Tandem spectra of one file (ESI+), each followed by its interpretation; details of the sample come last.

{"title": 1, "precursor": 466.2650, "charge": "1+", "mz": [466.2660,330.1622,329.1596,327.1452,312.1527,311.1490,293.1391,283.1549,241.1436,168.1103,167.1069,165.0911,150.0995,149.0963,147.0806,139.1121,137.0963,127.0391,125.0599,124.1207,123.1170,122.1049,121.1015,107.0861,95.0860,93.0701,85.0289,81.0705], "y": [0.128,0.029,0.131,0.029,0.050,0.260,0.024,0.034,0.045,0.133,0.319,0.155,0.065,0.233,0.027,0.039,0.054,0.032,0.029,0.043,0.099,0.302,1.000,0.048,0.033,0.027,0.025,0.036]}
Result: Likely formula C21H36O10 ([M+NH4]+, ion C21H40NO10+). Elutes at 265 s.
Peak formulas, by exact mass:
  107.0861 = C8H11+
  123.1170 = C9H15+
  137.0963 = C9H13O+
  241.1436 = C13H21O4+
  466.2660 = C21H40NO10+ (precursor)

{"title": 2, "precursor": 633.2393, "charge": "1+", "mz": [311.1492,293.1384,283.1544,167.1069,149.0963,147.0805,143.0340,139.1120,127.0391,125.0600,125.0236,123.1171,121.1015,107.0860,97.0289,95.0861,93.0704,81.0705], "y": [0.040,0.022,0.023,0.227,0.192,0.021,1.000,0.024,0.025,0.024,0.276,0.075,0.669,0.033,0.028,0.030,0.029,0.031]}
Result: Ion formula C28H41O16+; adduct and structure open. Elutes at 269 s.
Peak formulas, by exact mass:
  123.1171 = C9H15+
  125.0236 = C6H5O3+
  143.0340 = C6H7O4+
  311.1492 = C16H23O6+

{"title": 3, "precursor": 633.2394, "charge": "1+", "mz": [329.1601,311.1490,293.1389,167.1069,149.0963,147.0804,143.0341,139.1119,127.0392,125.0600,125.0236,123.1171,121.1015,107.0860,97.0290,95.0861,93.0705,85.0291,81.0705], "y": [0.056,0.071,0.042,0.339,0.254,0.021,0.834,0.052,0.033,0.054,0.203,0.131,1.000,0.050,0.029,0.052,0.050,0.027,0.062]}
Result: Ion formula C28H41O16+; adduct and structure open. Elutes at 248 s.
Peak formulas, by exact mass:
  81.0705 = C6H9+
  93.0705 = C7H9+
  95.0861 = C7H11+
  107.0860 = C8H11+
  123.1171 = C9H15+
  125.0236 = C6H5O3+
  125.0600 = C7H9O2+
  139.1119 = C9H15O+
  143.0341 = C6H7O4+
  293.1389 = C16H21O5+
  311.1490 = C16H23O6+
  329.1601 = C16H25O7+

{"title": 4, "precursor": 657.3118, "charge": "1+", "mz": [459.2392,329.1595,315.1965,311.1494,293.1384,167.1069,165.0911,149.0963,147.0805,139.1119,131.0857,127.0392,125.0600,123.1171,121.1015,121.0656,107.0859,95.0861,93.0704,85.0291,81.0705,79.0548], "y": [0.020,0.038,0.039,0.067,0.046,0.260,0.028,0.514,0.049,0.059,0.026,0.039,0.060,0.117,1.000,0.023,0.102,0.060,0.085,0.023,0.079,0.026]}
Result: Ion formula C32H49O14+; adduct and structure open. Elutes at 257 s.
Peak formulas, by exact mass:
  81.0705 = C6H9+
  93.0704 = C7H9+
  95.0861 = C7H11+
  107.0859 = C8H11+
  123.1171 = C9H15+
  125.0600 = C7H9O2+
  139.1119 = C9H15O+
  293.1384 = C16H21O5+
  311.1494 = C16H23O6+

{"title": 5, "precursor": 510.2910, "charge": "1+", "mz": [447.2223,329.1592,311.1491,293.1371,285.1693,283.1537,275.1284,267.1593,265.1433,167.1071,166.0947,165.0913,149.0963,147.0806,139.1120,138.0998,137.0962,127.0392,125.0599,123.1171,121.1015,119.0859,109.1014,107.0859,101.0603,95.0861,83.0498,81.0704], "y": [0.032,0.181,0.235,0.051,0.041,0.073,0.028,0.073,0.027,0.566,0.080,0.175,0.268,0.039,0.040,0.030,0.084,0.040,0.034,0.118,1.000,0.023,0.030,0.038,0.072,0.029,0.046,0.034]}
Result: Likely formula C23H40O11 ([M+NH4]+, ion C23H44NO11+). Elutes at 268 s.
Peak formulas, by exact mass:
  83.0498 = C5H7O+
  101.0603 = C5H9O2+
  123.1171 = C9H15+
  137.0962 = C9H13O+
  139.1120 = C9H15O+
  267.1593 = C15H23O4+
  285.1693 = C15H25O5+

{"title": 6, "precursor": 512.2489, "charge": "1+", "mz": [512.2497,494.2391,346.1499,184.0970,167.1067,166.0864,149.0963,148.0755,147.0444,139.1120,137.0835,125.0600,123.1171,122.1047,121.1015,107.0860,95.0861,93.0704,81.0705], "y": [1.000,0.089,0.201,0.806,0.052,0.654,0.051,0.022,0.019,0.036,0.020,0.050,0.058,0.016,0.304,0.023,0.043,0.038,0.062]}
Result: Tentative composition C25H38NO10+. Elutes at 249 s.
Peak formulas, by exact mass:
  81.0705 = C6H9+
  93.0704 = C7H9+
  95.0861 = C7H11+
  123.1171 = C9H15+
  125.0600 = C7H9O2+
  139.1120 = C9H15O+
  166.0864 = C9H12NO2+
  184.0970 = C9H14NO3+
  346.1499 = C15H24NO8+ (C10H14O2 lost)
  494.2391 = C25H36NO9+ (H2O lost)
  512.2497 = C25H38NO10+ (precursor)

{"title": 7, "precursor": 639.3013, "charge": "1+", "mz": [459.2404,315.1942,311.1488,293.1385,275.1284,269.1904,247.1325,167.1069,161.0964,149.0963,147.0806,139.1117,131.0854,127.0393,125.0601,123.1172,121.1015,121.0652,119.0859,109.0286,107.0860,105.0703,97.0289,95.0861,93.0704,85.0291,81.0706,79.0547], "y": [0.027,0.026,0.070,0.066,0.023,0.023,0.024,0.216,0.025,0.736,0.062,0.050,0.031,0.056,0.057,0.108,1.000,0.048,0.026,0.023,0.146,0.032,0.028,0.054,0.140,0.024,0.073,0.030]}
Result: Ion formula C32H47O13+; adduct and structure open. Elutes at 257 s.
Peak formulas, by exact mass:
  81.0706 = C6H9+
  93.0704 = C7H9+
  95.0861 = C7H11+
  107.0860 = C8H11+
  121.0652 = C8H9O+
  123.1172 = C9H15+
  125.0601 = C7H9O2+
  127.0393 = C6H7O3+
  139.1117 = C9H15O+
  293.1385 = C16H21O5+
  311.1488 = C16H23O6+

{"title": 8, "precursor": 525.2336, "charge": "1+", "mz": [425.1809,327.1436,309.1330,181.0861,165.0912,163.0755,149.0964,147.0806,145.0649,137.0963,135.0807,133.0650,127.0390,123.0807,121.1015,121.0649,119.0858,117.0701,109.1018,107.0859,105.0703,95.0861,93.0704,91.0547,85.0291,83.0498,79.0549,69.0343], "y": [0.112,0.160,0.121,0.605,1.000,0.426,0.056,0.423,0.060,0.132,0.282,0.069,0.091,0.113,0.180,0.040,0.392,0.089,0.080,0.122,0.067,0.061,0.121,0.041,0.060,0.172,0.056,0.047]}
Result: Ion formula C26H37O11+; adduct and structure open. Likely class: Prenol lipids. Elutes at 248 s.
Peak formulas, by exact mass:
  69.0343 = C4H5O+
  79.0549 = C6H7+
  83.0498 = C5H7O+
  85.0291 = C4H5O2+
  91.0547 = C7H7+
  93.0704 = C7H9+
  95.0861 = C7H11+
  105.0703 = C8H9+
  107.0859 = C8H11+
  109.1018 = C8H13+
  117.0701 = C9H9+
  119.0858 = C9H11+
  121.0649 = C8H9O+
  123.0807 = C8H11O+
  127.0390 = C6H7O3+
  133.0650 = C9H9O+
  137.0963 = C9H13O+
  145.0649 = C10H9O+
  181.0861 = C10H13O3+
  309.1330 = C16H21O6+
  327.1436 = C16H23O7+ (C10H14O4 lost)
  425.1809 = C21H29O9+ (C5H8O2 lost)

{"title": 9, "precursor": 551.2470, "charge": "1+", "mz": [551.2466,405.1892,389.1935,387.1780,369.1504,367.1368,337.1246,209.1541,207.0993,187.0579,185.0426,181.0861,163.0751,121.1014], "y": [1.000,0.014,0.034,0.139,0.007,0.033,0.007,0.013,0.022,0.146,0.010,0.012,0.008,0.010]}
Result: Likely formula C26H40O11 ([M+Na]+, ion C26H40NaO11+). Likely class: Prenol lipids. Elutes at 276 s.
Peak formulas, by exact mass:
  181.0861 = C10H13O3+
  185.0426 = C6H10NaO5+
  187.0579 = C6H12NaO5+
  207.0993 = C10H16NaO3+
  209.1541 = C13H21O2+
  337.1246 = C15H22NaO7+
  367.1368 = C16H24NaO8+ (C10H16O3 lost)
  387.1780 = C20H28NaO6+ (C6H12O5 lost)
  389.1935 = C20H30NaO6+ (C6H10O5 lost)
  405.1892 = C20H30NaO7+ (C6H10O4 lost)
  551.2466 = C26H40NaO11+ (precursor)

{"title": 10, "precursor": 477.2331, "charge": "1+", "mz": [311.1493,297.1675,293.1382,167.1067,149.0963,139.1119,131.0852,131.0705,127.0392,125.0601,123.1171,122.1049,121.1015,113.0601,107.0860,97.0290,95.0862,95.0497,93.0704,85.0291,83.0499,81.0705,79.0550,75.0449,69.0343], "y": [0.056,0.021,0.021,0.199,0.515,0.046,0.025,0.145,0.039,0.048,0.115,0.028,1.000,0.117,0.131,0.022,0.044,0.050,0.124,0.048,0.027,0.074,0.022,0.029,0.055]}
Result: Ion formula C22H37O11+; adduct and structure open. Elutes at 255 s.
Peak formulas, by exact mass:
  69.0343 = C4H5O+
  81.0705 = C6H9+
  85.0291 = C4H5O2+
  93.0704 = C7H9+
  95.0497 = C6H7O+
  95.0862 = C7H11+
  107.0860 = C8H11+
  113.0601 = C6H9O2+
  123.1171 = C9H15+
  125.0601 = C7H9O2+
  131.0705 = C6H11O3+
  139.1119 = C9H15O+
  311.1493 = C16H23O6+ (C6H14O5 lost)

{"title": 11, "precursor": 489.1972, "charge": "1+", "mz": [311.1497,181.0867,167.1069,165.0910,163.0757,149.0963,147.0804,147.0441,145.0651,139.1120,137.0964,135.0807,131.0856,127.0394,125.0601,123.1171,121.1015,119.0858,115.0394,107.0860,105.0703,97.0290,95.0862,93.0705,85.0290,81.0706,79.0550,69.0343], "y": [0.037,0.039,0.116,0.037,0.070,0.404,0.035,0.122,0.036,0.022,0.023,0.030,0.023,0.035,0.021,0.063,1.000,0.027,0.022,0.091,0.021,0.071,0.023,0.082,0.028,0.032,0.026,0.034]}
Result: Ion formula C22H33O12+; adduct and structure open. Elutes at 270 s.
Peak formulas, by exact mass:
  93.0705 = C7H9+
  97.0290 = C5H5O2+
  107.0860 = C8H11+
  123.1171 = C9H15+
  147.0441 = C9H7O2+

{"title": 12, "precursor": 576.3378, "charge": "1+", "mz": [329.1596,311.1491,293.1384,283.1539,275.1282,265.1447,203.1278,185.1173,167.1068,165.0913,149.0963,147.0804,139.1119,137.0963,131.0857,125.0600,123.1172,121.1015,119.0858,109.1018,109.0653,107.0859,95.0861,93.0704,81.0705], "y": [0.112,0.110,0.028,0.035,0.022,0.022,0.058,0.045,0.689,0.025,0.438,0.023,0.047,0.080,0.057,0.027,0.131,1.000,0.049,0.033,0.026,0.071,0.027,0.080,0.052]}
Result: Likely formula C28H46O11 ([M+NH4]+, ion C28H50NO11+). Elutes at 285 s.
Peak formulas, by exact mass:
  81.0705 = C6H9+
  93.0704 = C7H9+
  107.0859 = C8H11+
  119.0858 = C9H11+
  123.1172 = C9H15+
  131.0857 = C10H11+
  137.0963 = C9H13O+
  139.1119 = C9H15O+
  185.1173 = C10H17O3+
  203.1278 = C10H19O4+
  311.1491 = C16H23O6+
  329.1596 = C16H25O7+

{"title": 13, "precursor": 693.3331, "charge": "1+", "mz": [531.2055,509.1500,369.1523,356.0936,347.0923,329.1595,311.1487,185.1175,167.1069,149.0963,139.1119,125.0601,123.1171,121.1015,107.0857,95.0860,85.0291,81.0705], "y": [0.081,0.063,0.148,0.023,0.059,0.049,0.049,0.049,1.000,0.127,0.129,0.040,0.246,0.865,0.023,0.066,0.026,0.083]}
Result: Ion formula C32H53O16+; adduct and structure open. Elutes at 259 s.
Peak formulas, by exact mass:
  81.0705 = C6H9+
  95.0860 = C7H11+
  123.1171 = C9H15+
  139.1119 = C9H15O+
  185.1175 = C10H17O3+
  311.1487 = C16H23O6+
  329.1595 = C16H25O7+
  347.0923 = C21H15O5+
  509.1500 = C20H29O15+ (C12H24O lost)
  531.2055 = C24H35O13+ (C8H18O3 lost)

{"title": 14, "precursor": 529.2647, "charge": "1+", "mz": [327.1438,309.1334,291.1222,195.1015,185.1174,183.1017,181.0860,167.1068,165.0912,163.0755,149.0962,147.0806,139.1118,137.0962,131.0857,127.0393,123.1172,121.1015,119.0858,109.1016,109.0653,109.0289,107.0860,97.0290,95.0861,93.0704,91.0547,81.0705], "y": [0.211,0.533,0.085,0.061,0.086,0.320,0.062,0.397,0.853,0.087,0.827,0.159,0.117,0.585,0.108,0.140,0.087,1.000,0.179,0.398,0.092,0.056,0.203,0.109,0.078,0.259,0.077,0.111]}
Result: Ion formula C26H41O11+; adduct and structure open. Elutes at 284 s.
Peak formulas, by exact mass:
  81.0705 = C6H9+
  91.0547 = C7H7+
  93.0704 = C7H9+
  95.0861 = C7H11+
  97.0290 = C5H5O2+
  107.0860 = C8H11+
  109.0289 = C6H5O2+
  109.0653 = C7H9O+
  109.1016 = C8H13+
  119.0858 = C9H11+
  123.1172 = C9H15+
  127.0393 = C6H7O3+
  131.0857 = C10H11+
  137.0962 = C9H13O+
  139.1118 = C9H15O+
  181.0860 = C10H13O3+
  183.1017 = C10H15O3+
  185.1174 = C10H17O3+
  195.1015 = C11H15O3+
  291.1222 = C16H19O5+
  309.1334 = C16H21O6+
  327.1438 = C16H23O7+

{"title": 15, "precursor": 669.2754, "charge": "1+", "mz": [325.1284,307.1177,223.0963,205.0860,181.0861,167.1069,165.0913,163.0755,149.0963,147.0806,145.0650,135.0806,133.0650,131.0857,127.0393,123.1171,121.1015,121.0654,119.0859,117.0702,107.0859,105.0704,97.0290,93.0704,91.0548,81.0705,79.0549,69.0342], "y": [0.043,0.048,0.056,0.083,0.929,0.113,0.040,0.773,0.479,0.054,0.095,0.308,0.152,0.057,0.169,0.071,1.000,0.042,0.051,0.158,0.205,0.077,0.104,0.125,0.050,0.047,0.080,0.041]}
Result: Ion formula C32H45O15+; adduct and structure open. Elutes at 269 s.
Peak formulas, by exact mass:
  69.0342 = C4H5O+
  79.0549 = C6H7+
  81.0705 = C6H9+
  91.0548 = C7H7+
  93.0704 = C7H9+
  97.0290 = C5H5O2+
  105.0704 = C8H9+
  107.0859 = C8H11+
  117.0702 = C9H9+
  119.0859 = C9H11+
  121.0654 = C8H9O+
  123.1171 = C9H15+
  127.0393 = C6H7O3+
  131.0857 = C10H11+
  133.0650 = C9H9O+
  145.0650 = C10H9O+
  181.0861 = C10H13O3+
  205.0860 = C12H13O3+
  223.0963 = C12H15O4+
  307.1177 = C16H19O6+
  325.1284 = C16H21O7+

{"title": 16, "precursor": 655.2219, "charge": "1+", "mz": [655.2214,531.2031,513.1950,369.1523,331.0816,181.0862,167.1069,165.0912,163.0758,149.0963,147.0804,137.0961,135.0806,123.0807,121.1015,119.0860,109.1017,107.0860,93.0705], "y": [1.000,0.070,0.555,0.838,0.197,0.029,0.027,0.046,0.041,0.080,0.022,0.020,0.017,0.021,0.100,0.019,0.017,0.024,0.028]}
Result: Ion formula C28H40NaO16+; adduct and structure open. Another ion of the same compound would help confirm this. Elutes at 270 s.
Peak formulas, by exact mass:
  331.0816 = C17H15O7+
  369.1523 = C16H26NaO8+
  531.2031 = C22H36NaO13+ (C6H4O3 lost)
  655.2214 = C28H40NaO16+ (precursor)

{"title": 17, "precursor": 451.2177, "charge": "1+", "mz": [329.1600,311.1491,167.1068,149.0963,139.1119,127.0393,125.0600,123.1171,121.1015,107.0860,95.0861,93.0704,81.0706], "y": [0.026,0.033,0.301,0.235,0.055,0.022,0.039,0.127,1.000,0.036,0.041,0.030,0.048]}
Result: Tentative composition C20H35O11+. Elutes at 253 s.
Peak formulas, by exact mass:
  81.0706 = C6H9+
  95.0861 = C7H11+
  123.1171 = C9H15+
  139.1119 = C9H15O+

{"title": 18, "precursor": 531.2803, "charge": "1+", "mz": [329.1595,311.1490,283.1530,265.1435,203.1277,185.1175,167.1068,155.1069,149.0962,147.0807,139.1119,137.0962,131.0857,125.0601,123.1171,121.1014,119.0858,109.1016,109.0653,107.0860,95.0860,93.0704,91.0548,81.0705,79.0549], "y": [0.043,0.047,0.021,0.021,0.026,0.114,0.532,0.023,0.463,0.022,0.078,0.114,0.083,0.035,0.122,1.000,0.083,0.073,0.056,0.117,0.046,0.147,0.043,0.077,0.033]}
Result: Ion formula C26H43O11+; adduct and structure open. Elutes at 281 s.
Peak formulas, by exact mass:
  81.0705 = C6H9+
  91.0548 = C7H7+
  93.0704 = C7H9+
  95.0860 = C7H11+
  107.0860 = C8H11+
  109.0653 = C7H9O+
  109.1016 = C8H13+
  119.0858 = C9H11+
  123.1171 = C9H15+
  131.0857 = C10H11+
  137.0962 = C9H13O+
  139.1119 = C9H15O+
  185.1175 = C10H17O3+
  311.1490 = C16H23O6+
  329.1595 = C16H25O7+

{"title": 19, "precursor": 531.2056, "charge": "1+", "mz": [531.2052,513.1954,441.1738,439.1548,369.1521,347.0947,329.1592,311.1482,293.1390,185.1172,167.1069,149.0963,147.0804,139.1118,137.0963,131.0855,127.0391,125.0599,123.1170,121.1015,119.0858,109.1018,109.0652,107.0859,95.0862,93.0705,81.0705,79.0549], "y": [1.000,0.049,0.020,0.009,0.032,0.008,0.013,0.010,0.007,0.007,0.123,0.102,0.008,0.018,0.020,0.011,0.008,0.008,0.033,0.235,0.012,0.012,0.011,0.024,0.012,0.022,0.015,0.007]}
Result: Likely formula C22H36O13 ([M+Na]+, ion C22H36NaO13+). Elutes at 251 s.
Peak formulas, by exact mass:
  81.0705 = C6H9+
  93.0705 = C7H9+
  95.0862 = C7H11+
  107.0859 = C8H11+
  109.0652 = C7H9O+
  109.1018 = C8H13+
  119.0858 = C9H11+
  123.1170 = C9H15+
  131.0855 = C10H11+
  137.0963 = C9H13O+
  139.1118 = C9H15O+
  329.1592 = C16H25O7+
  369.1521 = C16H26NaO8+ (C6H10O5 lost)
  513.1954 = C22H34NaO12+ (H2O lost)
  531.2052 = C22H36NaO13+ (precursor)

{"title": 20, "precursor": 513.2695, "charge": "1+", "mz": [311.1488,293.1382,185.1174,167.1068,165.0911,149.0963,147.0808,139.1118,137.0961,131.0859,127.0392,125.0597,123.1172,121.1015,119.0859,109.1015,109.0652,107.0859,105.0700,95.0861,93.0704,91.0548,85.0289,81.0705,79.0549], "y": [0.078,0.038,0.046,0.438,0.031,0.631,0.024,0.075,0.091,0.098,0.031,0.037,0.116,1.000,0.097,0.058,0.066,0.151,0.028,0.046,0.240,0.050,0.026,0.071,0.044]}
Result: Ion formula C26H41O10+; adduct and structure open. Elutes at 282 s.
Peak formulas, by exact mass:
  79.0549 = C6H7+
  81.0705 = C6H9+
  91.0548 = C7H7+
  93.0704 = C7H9+
  95.0861 = C7H11+
  107.0859 = C8H11+
  109.0652 = C7H9O+
  109.1015 = C8H13+
  119.0859 = C9H11+
  123.1172 = C9H15+
  131.0859 = C10H11+
  137.0961 = C9H13O+
  139.1118 = C9H15O+
  185.1174 = C10H17O3+
  311.1488 = C16H23O6+

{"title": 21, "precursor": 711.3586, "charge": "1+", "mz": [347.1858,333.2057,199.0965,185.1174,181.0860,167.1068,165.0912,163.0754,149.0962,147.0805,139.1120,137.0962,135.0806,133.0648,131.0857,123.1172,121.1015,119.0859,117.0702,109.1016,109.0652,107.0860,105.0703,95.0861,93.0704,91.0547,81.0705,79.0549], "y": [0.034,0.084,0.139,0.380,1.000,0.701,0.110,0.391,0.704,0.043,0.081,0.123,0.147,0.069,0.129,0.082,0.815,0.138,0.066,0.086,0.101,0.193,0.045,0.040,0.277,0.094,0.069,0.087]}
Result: Ion formula C36H55O14+; adduct and structure open. Elutes at 282 s.
Peak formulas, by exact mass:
  79.0549 = C6H7+
  81.0705 = C6H9+
  91.0547 = C7H7+
  93.0704 = C7H9+
  105.0703 = C8H9+
  107.0860 = C8H11+
  109.0652 = C7H9O+
  109.1016 = C8H13+
  117.0702 = C9H9+
  119.0859 = C9H11+
  123.1172 = C9H15+
  131.0857 = C10H11+
  133.0648 = C9H9O+
  137.0962 = C9H13O+
  139.1120 = C9H15O+
  181.0860 = C10H13O3+
  185.1174 = C10H17O3+
  199.0965 = C10H15O4+
  333.2057 = C20H29O4+

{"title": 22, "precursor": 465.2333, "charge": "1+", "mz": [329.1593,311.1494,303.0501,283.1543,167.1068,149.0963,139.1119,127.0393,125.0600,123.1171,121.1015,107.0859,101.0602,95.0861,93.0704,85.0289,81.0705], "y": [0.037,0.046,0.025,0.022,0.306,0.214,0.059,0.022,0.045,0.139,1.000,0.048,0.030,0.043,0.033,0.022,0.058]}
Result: Likely formula C21H36O11 ([M+H]+, ion C21H37O11+). Elutes at 265 s.
Peak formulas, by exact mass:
  81.0705 = C6H9+
  95.0861 = C7H11+
  107.0859 = C8H11+
  123.1171 = C9H15+
  125.0600 = C7H9O2+
  139.1119 = C9H15O+

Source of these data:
Organism or sample type: Penstemon hirsutus
Mass spectrometer: Orbitrap Fusion
Setting: botanical garden, adult live plants
Material: leaf
Study: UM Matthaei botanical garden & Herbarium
Keywords: Plant peptides
